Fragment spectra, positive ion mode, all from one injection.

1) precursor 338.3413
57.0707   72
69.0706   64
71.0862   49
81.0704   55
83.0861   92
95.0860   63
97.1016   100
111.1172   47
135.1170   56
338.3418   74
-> C22H43NO, seen as [M+H]+: FA 22:1 amide. Double-bond position and branching are not determined. Compound class: fatty acid amide. Eluted at 40.5 min.
Peak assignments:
338.3418 precursor
135.1170 C10H15+
111.1172 C8H15+
97.1016 C7H13+
95.0860 C7H11+
83.0861 C6H11+
81.0704 C6H9+
71.0862 C5H11+
69.0706 C5H9+
57.0707 C4H9+

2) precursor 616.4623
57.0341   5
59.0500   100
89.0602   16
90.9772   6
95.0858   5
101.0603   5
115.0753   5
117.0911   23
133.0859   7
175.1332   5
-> PPG (10), CC(O)COC(C)COC(C)COC(C)COC(C)COC(C)COC(C)COC(C)COC(C)COC(C)CO or a close isomer (C30H62O11, [M+NH4]+). Likely class: Organooxygen compounds. (p = 0.94). Eluted at 40.5 min.
Peak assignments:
175.1332 C9H19O3+
133.0859 C6H13O3+
117.0911 C6H13O2+
115.0753 C6H11O2+
101.0603 C5H9O2+
95.0858 C7H11+
89.0602 C4H9O2+
59.0500 C3H7O+
57.0341 C3H5O+
Possible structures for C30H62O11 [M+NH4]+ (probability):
PPG (10), CC(O)COC(C)COC(C)COC(C)COC(C)COC(C)COC(C)COC(C)COC(C)COC(C)CO, p=39%
CC(O)COC(C)COC(C)COC(C)COC(C)COCC(C)OCC(C)OCC(C)OCC(C)OCC(C)O, p=6%
none of these, p=55%

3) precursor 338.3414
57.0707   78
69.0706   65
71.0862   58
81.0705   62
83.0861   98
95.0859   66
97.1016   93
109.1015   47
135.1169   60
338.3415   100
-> The ion is C22H44NO+. Likely class: Fatty Acyls. (p = 1.00). Eluted at 40.6 min.
Peak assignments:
338.3415 precursor
135.1169 C10H15+
109.1015 C8H13+
97.1016 C7H13+
95.0859 C7H11+
83.0861 C6H11+
81.0705 C6H9+
71.0862 C5H11+
69.0706 C5H9+
57.0707 C4H9+

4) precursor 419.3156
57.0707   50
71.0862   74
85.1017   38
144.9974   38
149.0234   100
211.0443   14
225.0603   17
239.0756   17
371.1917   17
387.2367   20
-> Likely formula C26H42O4 ([M+H]+, ion C26H43O4+). Likely class: Benzene and substituted derivatives. (p = 0.90). Eluted at 40.6 min.
Peak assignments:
149.0234 C8H5O3+
85.1017 C6H13+
71.0862 C5H11+
57.0707 C4H9+
Possible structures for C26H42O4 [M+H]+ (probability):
Maxacalcitol, C=C1C(=CC=C2CCCC3(C)C2CCC3C(C)OCCC(C)(C)O)CC(O)CC1O, p=35%
Diisononyl phthalate, CC(C)CCCCCCOC(=O)c1ccccc1C(=O)OCCCCCCC(C)C, p=7%
bis(4,5,5-trimethylhexyl) benzene-1,2-dicarboxylate, CC(CCCOC(=O)c1ccccc1C(=O)OCCCC(C)C(C)(C)C)C(C)(C)C, p=4%
Octyl decyl phthalate, CCCCCCCCCCOC(=O)c1ccccc1C(=O)OCCCCCCCC, p=4%
bis(4,5-dimethylheptyl) benzene-1,2-dicarboxylate, CCC(C)C(C)CCCOC(=O)c1ccccc1C(=O)OCCCC(C)C(C)CC, p=4%
none of these, p=46%

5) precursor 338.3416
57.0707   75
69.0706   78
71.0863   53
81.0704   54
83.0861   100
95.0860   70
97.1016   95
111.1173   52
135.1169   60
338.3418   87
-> C22H43NO, seen as [M+H]+: FA 22:1 amide. Double-bond position and branching are not determined. Compound class: fatty acid amide. Eluted at 40.7 min.
Peak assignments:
338.3418 precursor
135.1169 C10H15+
111.1173 C8H15+
97.1016 C7H13+
95.0860 C7H11+
83.0861 C6H11+
81.0704 C6H9+
71.0863 C5H11+
69.0706 C5H9+
57.0707 C4H9+

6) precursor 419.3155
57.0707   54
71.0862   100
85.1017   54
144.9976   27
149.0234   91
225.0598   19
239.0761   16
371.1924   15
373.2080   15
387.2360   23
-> Likely formula C26H42O4 ([M+H]+, ion C26H43O4+). Likely class: Benzene and substituted derivatives. (p = 1.00). Eluted at 40.7 min.
Peak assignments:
149.0234 C8H5O3+
85.1017 C6H13+
71.0862 C5H11+
57.0707 C4H9+
Possible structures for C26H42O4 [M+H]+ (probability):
Maxacalcitol, C=C1C(=CC=C2CCCC3(C)C2CCC3C(C)OCCC(C)(C)O)CC(O)CC1O, p=35%
Diisononyl phthalate, CC(C)CCCCCCOC(=O)c1ccccc1C(=O)OCCCCCCC(C)C, p=10%
Octyl decyl phthalate, CCCCCCCCCCOC(=O)c1ccccc1C(=O)OCCCCCCCC, p=6%
none of these, p=49%

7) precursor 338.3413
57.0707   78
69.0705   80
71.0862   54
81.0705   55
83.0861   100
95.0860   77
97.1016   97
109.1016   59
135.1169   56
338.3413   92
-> The ion is C22H44NO+. (p = 1.00). Eluted at 40.8 min.
Peak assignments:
338.3413 precursor
135.1169 C10H15+
109.1016 C8H13+
97.1016 C7H13+
95.0860 C7H11+
83.0861 C6H11+
81.0705 C6H9+
71.0862 C5H11+
69.0705 C5H9+
57.0707 C4H9+

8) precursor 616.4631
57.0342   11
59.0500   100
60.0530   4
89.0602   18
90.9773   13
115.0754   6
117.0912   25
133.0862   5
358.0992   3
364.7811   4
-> PPG (10), CC(O)COC(C)COC(C)COC(C)COC(C)COC(C)COC(C)COC(C)COC(C)COC(C)CO or a close isomer (C30H62O11, [M+NH4]+). Likely class: Organooxygen compounds. (p = 0.94). Eluted at 40.9 min.
Peak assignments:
133.0862 C6H13O3+
117.0912 C6H13O2+
115.0754 C6H11O2+
89.0602 C4H9O2+
59.0500 C3H7O+
57.0342 C3H5O+
Possible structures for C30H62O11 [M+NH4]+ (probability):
PPG (10), CC(O)COC(C)COC(C)COC(C)COC(C)COC(C)COC(C)COC(C)COC(C)COC(C)CO, p=29%
none of these, p=71%

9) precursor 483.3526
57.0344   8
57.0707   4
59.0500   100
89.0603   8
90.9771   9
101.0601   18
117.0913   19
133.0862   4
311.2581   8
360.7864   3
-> PPG (8), CC(O)COC(C)COC(C)COC(C)COC(C)COC(C)COC(C)COC(C)CO or a close isomer (C24H50O9, [M+H]+). Likely class: Organooxygen compounds. (p = 0.93). Eluted at 40.9 min.
Peak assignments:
117.0913 C6H13O2+
101.0601 C5H9O2+
89.0603 C4H9O2+
59.0500 C3H7O+
57.0707 C4H9+
57.0344 C3H5O+
Possible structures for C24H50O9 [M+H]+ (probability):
PPG (8), CC(O)COC(C)COC(C)COC(C)COC(C)COC(C)COC(C)COC(C)CO, p=43%
none of these, p=57%

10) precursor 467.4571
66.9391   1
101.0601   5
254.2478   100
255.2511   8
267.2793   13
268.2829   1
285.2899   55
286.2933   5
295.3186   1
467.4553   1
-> Likely formula C29H58N2O2 ([M+H]+, ion C29H59N2O2+). Likely class: Fatty Acyls. (p = 0.94). Eluted at 40.9 min.
Peak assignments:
467.4553 precursor
254.2478 C16H32NO+
101.0601 C5H9O2+
Possible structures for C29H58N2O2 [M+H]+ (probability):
CCCCCCCCCCCC(=O)N(C)CCCN(C)C(=O)CCCCCCCCCCC (in silico), p=21%
none of these, p=79%

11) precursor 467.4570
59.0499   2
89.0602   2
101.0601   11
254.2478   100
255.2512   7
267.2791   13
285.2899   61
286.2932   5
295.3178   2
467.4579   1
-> Likely formula C29H58N2O2 ([M+H]+, ion C29H59N2O2+). (p = 0.95). Eluted at 41.0 min.
Peak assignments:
467.4579 precursor
254.2478 C16H32NO+
101.0601 C5H9O2+
Possible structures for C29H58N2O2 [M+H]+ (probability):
CCCCCCCCCCCC(=O)N(C)CCCN(C)C(=O)CCCCCCCCCCC (in silico), p=21%
none of these, p=79%

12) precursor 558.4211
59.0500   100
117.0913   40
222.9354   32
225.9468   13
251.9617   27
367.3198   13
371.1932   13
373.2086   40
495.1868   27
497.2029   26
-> PPG (9), CC(O)COC(C)COC(C)COC(C)COC(C)COC(C)COC(C)COC(C)COC(C)CO or a close isomer (C27H56O10, [M+NH4]+). Likely class: Organooxygen compounds. (p = 0.90). Eluted at 41.1 min.
Peak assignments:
373.2086 C15H33O10+
117.0913 C6H13O2+
59.0500 C3H7O+
Possible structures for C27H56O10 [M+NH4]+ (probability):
PPG (9), CC(O)COC(C)COC(C)COC(C)COC(C)COC(C)COC(C)COC(C)COC(C)CO, p=46%
none of these, p=54%

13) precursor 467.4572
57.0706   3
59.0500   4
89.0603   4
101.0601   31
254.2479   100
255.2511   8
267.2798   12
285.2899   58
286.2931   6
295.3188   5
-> Likely formula C29H58N2O2 ([M+H]+, ion C29H59N2O2+). Likely class: Fatty Acyls. (p = 0.95). Eluted at 41.1 min.
Peak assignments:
267.2798 C17H35N2+
254.2479 C16H32NO+
101.0601 C5H9O2+
59.0500 C3H7O+
Possible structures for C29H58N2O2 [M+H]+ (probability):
CCCCCCCCCCCC(=O)N(C)CCCN(C)C(=O)CCCCCCCCCCC (in silico), p=21%
none of these, p=79%

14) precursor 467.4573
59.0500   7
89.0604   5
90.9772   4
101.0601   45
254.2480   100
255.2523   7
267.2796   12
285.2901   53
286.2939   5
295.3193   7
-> Likely formula C29H58N2O2 ([M+H]+, ion C29H59N2O2+). Likely class: Fatty Acyls. (p = 0.95). Eluted at 41.2 min.
Peak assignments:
285.2901 C17H37N2O+
267.2796 C17H35N2+
254.2480 C16H32NO+
101.0601 C5H9O2+
59.0500 C3H7O+
Possible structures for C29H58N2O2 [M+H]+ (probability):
CCCCCCCCCCCC(=O)N(C)CCCN(C)C(=O)CCCCCCCCCCC (in silico), p=21%
none of these, p=79%

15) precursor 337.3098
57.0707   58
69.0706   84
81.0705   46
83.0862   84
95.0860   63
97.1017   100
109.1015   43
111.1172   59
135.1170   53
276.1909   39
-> Likely formula C22H40O2 ([M+H]+, ion C22H41O2+). (p = 0.96). Eluted at 41.2 min.
Peak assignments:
135.1170 C10H15+
111.1172 C8H15+
109.1015 C8H13+
97.1017 C7H13+
95.0860 C7H11+
83.0862 C6H11+
81.0705 C6H9+
69.0706 C5H9+
57.0707 C4H9+

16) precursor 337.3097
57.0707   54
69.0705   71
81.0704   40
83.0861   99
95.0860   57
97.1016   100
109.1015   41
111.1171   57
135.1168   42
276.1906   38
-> Likely formula C22H40O2 ([M+H]+, ion C22H41O2+). (p = 0.96). Eluted at 41.3 min.
Peak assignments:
135.1168 C10H15+
111.1171 C8H15+
109.1015 C8H13+
97.1016 C7H13+
95.0860 C7H11+
83.0861 C6H11+
81.0704 C6H9+
69.0705 C5H9+
57.0707 C4H9+

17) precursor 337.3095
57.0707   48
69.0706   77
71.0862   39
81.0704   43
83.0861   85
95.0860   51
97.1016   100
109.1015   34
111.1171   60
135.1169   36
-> Likely formula C22H40O2 ([M+H]+, ion C22H41O2+). (p = 0.95). Eluted at 41.4 min.
Peak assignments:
135.1169 C10H15+
111.1171 C8H15+
109.1015 C8H13+
97.1016 C7H13+
95.0860 C7H11+
83.0861 C6H11+
81.0704 C6H9+
71.0862 C5H11+
69.0706 C5H9+
57.0707 C4H9+

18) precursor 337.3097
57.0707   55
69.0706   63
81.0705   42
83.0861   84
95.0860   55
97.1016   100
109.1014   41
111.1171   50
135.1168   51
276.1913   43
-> Likely formula C22H40O2 ([M+H]+, ion C22H41O2+). (p = 0.96). Eluted at 41.5 min.
Peak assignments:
135.1168 C10H15+
111.1171 C8H15+
109.1014 C8H13+
97.1016 C7H13+
95.0860 C7H11+
83.0861 C6H11+
81.0705 C6H9+
69.0706 C5H9+
57.0707 C4H9+

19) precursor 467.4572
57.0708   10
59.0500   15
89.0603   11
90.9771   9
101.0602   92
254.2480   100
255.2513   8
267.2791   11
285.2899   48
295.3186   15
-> Likely formula C29H58N2O2 ([M+H]+, ion C29H59N2O2+). Likely class: Fatty Acyls. (p = 0.94). Eluted at 41.6 min.
Peak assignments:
285.2899 C17H37N2O+
254.2480 C16H32NO+
101.0602 C5H9O2+
59.0500 C3H7O+
57.0708 C4H9+
Possible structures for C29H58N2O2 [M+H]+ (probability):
CCCCCCCCCCCC(=O)N(C)CCCN(C)C(=O)CCCCCCCCCCC (in silico), p=21%
none of these, p=79%

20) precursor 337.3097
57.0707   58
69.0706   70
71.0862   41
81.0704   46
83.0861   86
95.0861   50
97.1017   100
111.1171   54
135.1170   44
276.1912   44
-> The ion is C22H41O2+. (p = 1.00). Eluted at 41.6 min.
Peak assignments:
135.1170 C10H15+
111.1171 C8H15+
97.1017 C7H13+
95.0861 C7H11+
83.0861 C6H11+
81.0704 C6H9+
71.0862 C5H11+
69.0706 C5H9+
57.0707 C4H9+

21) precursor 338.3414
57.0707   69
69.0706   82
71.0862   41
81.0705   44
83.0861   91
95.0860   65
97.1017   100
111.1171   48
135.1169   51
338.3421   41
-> C22H43NO, seen as [M+H]+: FA 22:1 amide. Class: fatty acid amide. Eluted at 41.7 min.
Peak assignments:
338.3421 precursor
135.1169 C10H15+
111.1171 C8H15+
97.1017 C7H13+
95.0860 C7H11+
83.0861 C6H11+
81.0705 C6H9+
71.0862 C5H11+
69.0706 C5H9+
57.0707 C4H9+

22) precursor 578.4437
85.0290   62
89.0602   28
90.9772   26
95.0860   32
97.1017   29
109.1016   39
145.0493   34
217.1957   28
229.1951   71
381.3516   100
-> Likely formula C34H56O6 ([M+NH4]+, ion C34H60NO6+). Likely class: Steroids and steroid derivatives. (p = 0.96). Eluted at 41.7 min.
Peak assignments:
381.3516 C28H45+
229.1951 C17H25+
217.1957 C16H25+
145.0493 C6H9O4+
109.1016 C8H13+
97.1017 C7H13+
95.0860 C7H11+
85.0290 C4H5O2+

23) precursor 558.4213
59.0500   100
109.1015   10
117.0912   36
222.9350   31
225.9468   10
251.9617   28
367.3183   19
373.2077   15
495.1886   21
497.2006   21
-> PPG (9), CC(O)COC(C)COC(C)COC(C)COC(C)COC(C)COC(C)COC(C)COC(C)CO or a close isomer (C27H56O10, [M+NH4]+). Likely class: Organooxygen compounds. (p = 0.90). Eluted at 41.7 min.
Peak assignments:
373.2077 C15H33O10+
117.0912 C6H13O2+
109.1015 C8H13+
59.0500 C3H7O+
Possible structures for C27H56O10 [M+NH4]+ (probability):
PPG (9), CC(O)COC(C)COC(C)COC(C)COC(C)COC(C)COC(C)COC(C)COC(C)CO, p=46%
none of these, p=54%

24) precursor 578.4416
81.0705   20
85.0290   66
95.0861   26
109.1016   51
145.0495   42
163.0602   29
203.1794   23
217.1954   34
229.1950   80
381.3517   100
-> Likely formula C34H56O6 ([M+NH4]+, ion C34H60NO6+). Likely class: Steroids and steroid derivatives. (p = 0.99). Eluted at 41.8 min.
Peak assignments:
381.3517 C28H45+
229.1950 C17H25+
217.1954 C16H25+
203.1794 C15H23+
163.0602 C6H11O5+
145.0495 C6H9O4+
109.1016 C8H13+
95.0861 C7H11+
85.0290 C4H5O2+
81.0705 C6H9+

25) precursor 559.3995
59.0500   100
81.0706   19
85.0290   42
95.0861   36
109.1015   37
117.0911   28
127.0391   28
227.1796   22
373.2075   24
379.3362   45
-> The ion is C34H55O6+. Likely class: Steroids and steroid derivatives. (p = 0.93). Eluted at 41.8 min.
Peak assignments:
379.3362 C28H43+
227.1796 C17H23+
127.0391 C6H7O3+
117.0911 C6H13O2+
109.1015 C8H13+
95.0861 C7H11+
85.0290 C4H5O2+
81.0706 C6H9+
59.0500 C3H7O+

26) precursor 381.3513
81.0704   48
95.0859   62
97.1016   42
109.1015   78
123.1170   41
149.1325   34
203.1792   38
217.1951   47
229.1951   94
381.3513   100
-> The ion is C28H45+. Likely class: Steroids and steroid derivatives. (p = 0.98). Eluted at 41.8 min.
Peak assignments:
381.3513 precursor
229.1951 C17H25+
217.1951 C16H25+
203.1792 C15H23+
149.1325 C11H17+
123.1170 C9H15+
109.1015 C8H13+
97.1016 C7H13+
95.0859 C7H11+
81.0704 C6H9+

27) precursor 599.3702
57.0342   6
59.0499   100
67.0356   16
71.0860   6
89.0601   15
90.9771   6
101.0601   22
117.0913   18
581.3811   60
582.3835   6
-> Likely formula C34H56O6 ([M+K]+, ion C34H56KO6+). Likely class: Steroids and steroid derivatives. This ion alone may not settle the call. (p = 0.91). Eluted at 41.8 min.
Peak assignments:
117.0913 C6H13O2+
101.0601 C5H9O2+
71.0860 C5H11+
59.0499 C3H7O+
57.0342 C3H5O+

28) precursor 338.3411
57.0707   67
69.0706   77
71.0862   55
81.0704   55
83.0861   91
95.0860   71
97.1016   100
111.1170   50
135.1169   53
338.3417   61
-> The ion is C22H44NO+. (p = 1.00). Eluted at 41.9 min.
Peak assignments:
338.3417 precursor
135.1169 C10H15+
111.1170 C8H15+
97.1016 C7H13+
95.0860 C7H11+
83.0861 C6H11+
81.0704 C6H9+
71.0862 C5H11+
69.0706 C5H9+
57.0707 C4H9+

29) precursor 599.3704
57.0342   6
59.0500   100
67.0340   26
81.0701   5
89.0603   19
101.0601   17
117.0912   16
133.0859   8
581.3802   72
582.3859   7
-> Likely formula C34H56O6 ([M+K]+, ion C34H56KO6+). This ion alone may not settle the call. (p = 0.91). Eluted at 41.9 min.
Peak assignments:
117.0912 C6H13O2+
101.0601 C5H9O2+
81.0701 C6H9+
59.0500 C3H7O+
57.0342 C3H5O+

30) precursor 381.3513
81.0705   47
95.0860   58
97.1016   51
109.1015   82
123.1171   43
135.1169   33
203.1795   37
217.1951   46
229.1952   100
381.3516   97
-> The ion is C28H45+. Likely class: Steroids and steroid derivatives. (p = 0.98). Eluted at 42.0 min.
Peak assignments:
381.3516 precursor
229.1952 C17H25+
217.1951 C16H25+
203.1795 C15H23+
135.1169 C10H15+
123.1171 C9H15+
109.1015 C8H13+
97.1016 C7H13+
95.0860 C7H11+
81.0705 C6H9+

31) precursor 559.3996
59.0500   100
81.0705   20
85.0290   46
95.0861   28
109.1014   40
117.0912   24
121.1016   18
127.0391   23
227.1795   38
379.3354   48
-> The ion is C34H55O6+. Likely class: Steroids and steroid derivatives. (p = 0.93). Eluted at 42.0 min.
Peak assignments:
227.1795 C17H23+
127.0391 C6H7O3+
121.1016 C9H13+
117.0912 C6H13O2+
109.1014 C8H13+
95.0861 C7H11+
85.0290 C4H5O2+
81.0705 C6H9+
59.0500 C3H7O+

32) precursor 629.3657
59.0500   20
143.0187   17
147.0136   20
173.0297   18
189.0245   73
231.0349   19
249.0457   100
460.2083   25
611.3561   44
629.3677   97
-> Level 4: C29H57O12P | [M+H]+. Eluted at 42.0 min.
Peak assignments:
629.3677 precursor
611.3561 C29H56O11P+ (loss of H2O)
189.0245 C3H9O9+
173.0297 C3H9O8+
143.0187 C2H7O7+
59.0500 C3H7O+

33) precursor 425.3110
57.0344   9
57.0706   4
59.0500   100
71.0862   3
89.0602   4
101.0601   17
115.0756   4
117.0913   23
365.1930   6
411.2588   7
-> PPG (7), CC(O)COC(C)COC(C)COC(C)COC(C)COC(C)COC(C)CO or a close isomer (C21H44O8, [M+H]+). (p = 0.93). Eluted at 42.0 min.
Peak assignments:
117.0913 C6H13O2+
101.0601 C5H9O2+
59.0500 C3H7O+
57.0344 C3H5O+
Possible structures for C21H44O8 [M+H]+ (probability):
PPG (7), CC(O)COC(C)COC(C)COC(C)COC(C)COC(C)COC(C)CO, p=48%
none of these, p=52%

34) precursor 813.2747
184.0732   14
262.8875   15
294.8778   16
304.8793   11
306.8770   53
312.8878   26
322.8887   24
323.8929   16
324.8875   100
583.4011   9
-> Unknown. Eluted at 42.0 min.

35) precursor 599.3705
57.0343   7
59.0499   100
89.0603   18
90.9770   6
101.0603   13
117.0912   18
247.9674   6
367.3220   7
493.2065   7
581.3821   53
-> Likely formula C34H56O6 ([M+K]+, ion C34H56KO6+). This ion alone may not settle the call. (p = 0.91). Eluted at 42.0 min.
Peak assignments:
367.3220 C23H43O3+
117.0912 C6H13O2+
101.0603 C5H9O2+
59.0499 C3H7O+
57.0343 C3H5O+

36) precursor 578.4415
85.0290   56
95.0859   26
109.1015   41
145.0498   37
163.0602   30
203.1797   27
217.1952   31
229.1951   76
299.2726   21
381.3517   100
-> Likely formula C34H56O6 ([M+NH4]+, ion C34H60NO6+). (p = 0.99). Eluted at 42.1 min.
Peak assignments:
381.3517 C28H45+
229.1951 C17H25+
217.1952 C16H25+
203.1797 C15H23+
163.0602 C6H11O5+
145.0498 C6H9O4+
109.1015 C8H13+
95.0859 C7H11+
85.0290 C4H5O2+

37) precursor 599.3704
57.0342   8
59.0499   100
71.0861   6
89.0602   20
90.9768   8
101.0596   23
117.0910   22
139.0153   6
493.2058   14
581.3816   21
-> Likely formula C34H56O6 ([M+K]+, ion C34H56KO6+). Likely class: Steroids and steroid derivatives. This ion alone may not settle the call. (p = 0.91). Eluted at 42.2 min.
Peak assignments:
139.0153 C5H8KO2+
117.0910 C6H13O2+
101.0596 C5H9O2+
71.0861 C5H11+
59.0499 C3H7O+
57.0342 C3H5O+

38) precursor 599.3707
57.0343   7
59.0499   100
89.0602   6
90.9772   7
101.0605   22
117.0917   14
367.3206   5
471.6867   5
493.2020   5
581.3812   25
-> Likely formula C34H56O6 ([M+K]+, ion C34H56KO6+). Likely class: Steroids and steroid derivatives. This ion alone may not settle the call. (p = 0.92). Eluted at 42.3 min.
Peak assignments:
367.3206 C23H43O3+
117.0917 C6H13O2+
101.0605 C5H9O2+
59.0499 C3H7O+
57.0343 C3H5O+

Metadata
Organism or sample type: Bathymodiolus puteoserpentis
MS platform: Q Exactive
Preparation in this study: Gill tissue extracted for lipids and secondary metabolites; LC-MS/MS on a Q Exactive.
Run details: material: gill tissue
Title: Bathymodiolus comp
Keywords: metabolomics
